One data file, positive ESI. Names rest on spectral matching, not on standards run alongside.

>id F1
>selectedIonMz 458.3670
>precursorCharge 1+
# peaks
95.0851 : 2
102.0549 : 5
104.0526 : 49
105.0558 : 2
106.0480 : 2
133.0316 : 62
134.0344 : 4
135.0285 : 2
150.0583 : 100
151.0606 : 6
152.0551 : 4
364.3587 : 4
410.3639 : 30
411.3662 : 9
[M+H]+ of C26H51NO3S; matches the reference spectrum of C(CCC)CCCCCCCCCCCCCCCCC(=O)NC(CCSC)C(=O)O. Branching and double-bond position are not determined by this spectrum. It comes off at 9.8 min.
Assigned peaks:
  95.0851 = C7H11+
  102.0549 = C4H8NO2+
  104.0526 = C4H10NS+
  133.0316 = C5H9O2S+
  150.0583 = C5H12NO2S+

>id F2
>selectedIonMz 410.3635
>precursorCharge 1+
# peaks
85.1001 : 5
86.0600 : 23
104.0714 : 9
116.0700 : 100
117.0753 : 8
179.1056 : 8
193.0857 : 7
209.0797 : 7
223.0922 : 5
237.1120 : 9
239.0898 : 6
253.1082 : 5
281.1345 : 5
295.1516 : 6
Ion C25H48NO3+, likely [M+H]+ of C25H47NO3; structure open. Likely class: Carboxylic acids and derivatives. It comes off at 9.7 min.
Assigned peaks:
  85.1001 = C6H13+
  86.0600 = C4H8NO+
  104.0714 = C4H10NO2+
  116.0700 = C5H10NO2+
  179.1056 = C11H15O2+

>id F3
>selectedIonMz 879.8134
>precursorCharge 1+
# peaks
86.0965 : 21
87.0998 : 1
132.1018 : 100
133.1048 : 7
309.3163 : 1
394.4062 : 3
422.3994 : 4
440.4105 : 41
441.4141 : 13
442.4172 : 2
Ion formula C54H107N2O6+; adduct and structure open. Likely class: Carboxylic acids and derivatives. It comes off at 10.1 min.
Assigned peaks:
  86.0965 = C5H12N+
  132.1018 = C6H14NO2+
  440.4105 = C27H54NO3+
Candidates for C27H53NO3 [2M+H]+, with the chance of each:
  2-(henicosanoylamino)-4-methylpentanoic acid, CCCCCCCCCCCCCCCCCCCCC(=O)NC(CC(C)C)C(=O)O (in silico), p=0.19
  2-(henicosanoylamino)-3-methylpentanoic acid, CCCCCCCCCCCCCCCCCCCCC(=O)NC(C(=O)O)C(C)CC (in silico), p=0.03
  other, p=0.78

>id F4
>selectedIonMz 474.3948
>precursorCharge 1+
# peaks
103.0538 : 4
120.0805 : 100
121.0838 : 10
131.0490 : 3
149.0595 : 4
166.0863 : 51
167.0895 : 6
Ion formula C30H52NO3+; adduct and structure open. Likely class: Carboxylic acids and derivatives. It comes off at 10.0 min.
Assigned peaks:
  120.0805 = C8H10N+
  166.0863 = C9H12NO2+

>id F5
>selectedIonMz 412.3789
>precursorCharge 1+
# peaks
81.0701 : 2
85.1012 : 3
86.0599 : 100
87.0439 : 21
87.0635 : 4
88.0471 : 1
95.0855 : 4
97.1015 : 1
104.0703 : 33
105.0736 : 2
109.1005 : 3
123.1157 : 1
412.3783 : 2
Ion formula C25H50NO3+; adduct and structure open. Likely class: Fatty Acyls. It comes off at 9.6 min.
Assigned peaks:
  86.0599 = C4H8NO+
  87.0439 = C4H7O2+
  104.0703 = C4H10NO2+
  412.3783 = precursor

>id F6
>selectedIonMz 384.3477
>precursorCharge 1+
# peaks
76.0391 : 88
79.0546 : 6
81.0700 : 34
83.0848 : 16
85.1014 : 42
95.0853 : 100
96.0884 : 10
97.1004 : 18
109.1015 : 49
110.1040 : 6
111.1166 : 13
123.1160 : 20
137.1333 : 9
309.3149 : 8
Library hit: CCCCCCCCCCCCCCCCCCCCC(=O)NCC(=O)O; C23H45NO3; [M+H]+. Chain, branch and double-bond positions are not determined. It comes off at 9.5 min.
Assigned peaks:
  76.0391 = C2H6NO2+
  79.0546 = C6H7+
  81.0700 = C6H9+
  83.0848 = C6H11+
  85.1014 = C6H13+
  95.0853 = C7H11+
  97.1004 = C7H13+
  109.1015 = C8H13+
  111.1166 = C8H15+
  123.1160 = C9H15+
  309.3149 = C21H41O+

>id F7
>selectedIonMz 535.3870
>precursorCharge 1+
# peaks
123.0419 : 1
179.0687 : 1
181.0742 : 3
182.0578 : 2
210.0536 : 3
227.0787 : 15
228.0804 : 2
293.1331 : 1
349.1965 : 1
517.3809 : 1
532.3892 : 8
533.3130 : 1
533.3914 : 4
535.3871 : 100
Ion C32H52N2NaO3+, likely [M+Na]+ of C32H52N2O3; structure open. Likely class: Carboxylic acids and derivatives. Another ion of the same compound would help confirm this. It comes off at 9.8 min.
Assigned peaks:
  181.0742 = C10H10N2Na+
  182.0578 = C10H9NNaO+
  227.0787 = C11H12N2NaO2+
  535.3871 = precursor

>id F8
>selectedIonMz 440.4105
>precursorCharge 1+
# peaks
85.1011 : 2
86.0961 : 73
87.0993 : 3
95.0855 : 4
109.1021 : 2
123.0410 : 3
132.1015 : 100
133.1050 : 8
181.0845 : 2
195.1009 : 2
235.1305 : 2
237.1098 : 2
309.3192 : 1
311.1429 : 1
Ion formula C27H54NO3+; adduct and structure open. Likely class: Carboxylic acids and derivatives. It comes off at 10.0 min.
Assigned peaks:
  86.0961 = C5H12N+
  132.1015 = C6H14NO2+

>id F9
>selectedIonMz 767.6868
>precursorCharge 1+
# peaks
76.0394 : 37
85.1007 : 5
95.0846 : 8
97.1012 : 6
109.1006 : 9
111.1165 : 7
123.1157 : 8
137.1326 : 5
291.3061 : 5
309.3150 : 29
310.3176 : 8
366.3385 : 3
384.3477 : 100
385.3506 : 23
Ion formula C46H91N2O6+; adduct and structure open. Likely class: Carboxylic acids and derivatives. It comes off at 9.5 min.
Assigned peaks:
  76.0394 = C2H6NO2+
  85.1007 = C6H13+
  95.0846 = C7H11+
  97.1012 = C7H13+
  109.1006 = C8H13+
  111.1165 = C8H15+
  123.1157 = C9H15+
  137.1326 = C10H17+
  309.3150 = C21H41O+
  384.3477 = C23H46NO3+

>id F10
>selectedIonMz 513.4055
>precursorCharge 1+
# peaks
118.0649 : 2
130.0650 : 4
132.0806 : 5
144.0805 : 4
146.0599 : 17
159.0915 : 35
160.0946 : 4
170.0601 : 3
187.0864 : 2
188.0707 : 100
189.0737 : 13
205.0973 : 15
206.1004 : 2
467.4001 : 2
Level 2: C32H52N2O3 | [M+H]+ | C(CCCCCCCCCCCCCCC)CCCCC(=O)NC(Cc1c[nH]c2ccccc12)C(=O)O Branching and double-bond position are not determined by this spectrum. It comes off at 9.8 min.
Assigned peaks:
  118.0649 = C8H8N+
  130.0650 = C9H8N+
  132.0806 = C9H10N+
  144.0805 = C10H10N+
  146.0599 = C9H8NO+
  159.0915 = C10H11N2+
  170.0601 = C11H8NO+
  187.0864 = C11H11N2O+
  188.0707 = C11H10NO2+
  205.0973 = C11H13N2O2+
  467.4001 = C31H51N2O+

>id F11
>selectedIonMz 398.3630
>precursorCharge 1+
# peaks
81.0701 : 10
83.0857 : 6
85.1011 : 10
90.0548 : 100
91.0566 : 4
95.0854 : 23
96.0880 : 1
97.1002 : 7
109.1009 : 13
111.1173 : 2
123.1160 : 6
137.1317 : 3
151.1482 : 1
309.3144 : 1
Ion formula C24H48NO3+; adduct and structure open. Likely class: Carboxylic acids and derivatives. It comes off at 9.6 min.
Assigned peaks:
  81.0701 = C6H9+
  83.0857 = C6H11+
  85.1011 = C6H13+
  90.0548 = C3H8NO2+
  95.0854 = C7H11+
  97.1002 = C7H13+
  109.1009 = C8H13+
  123.1160 = C9H15+

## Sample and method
Acquired on: maXis
Method: LC-MS/MS positive mode, maXis Q-ToF
Run type: standard
Material: synthetic N-acyl amide mixture from C21:0 fatty acid
Dataset: Synthetic mixtures of acyl amides
Keywords: acyl amides, lipid
Repository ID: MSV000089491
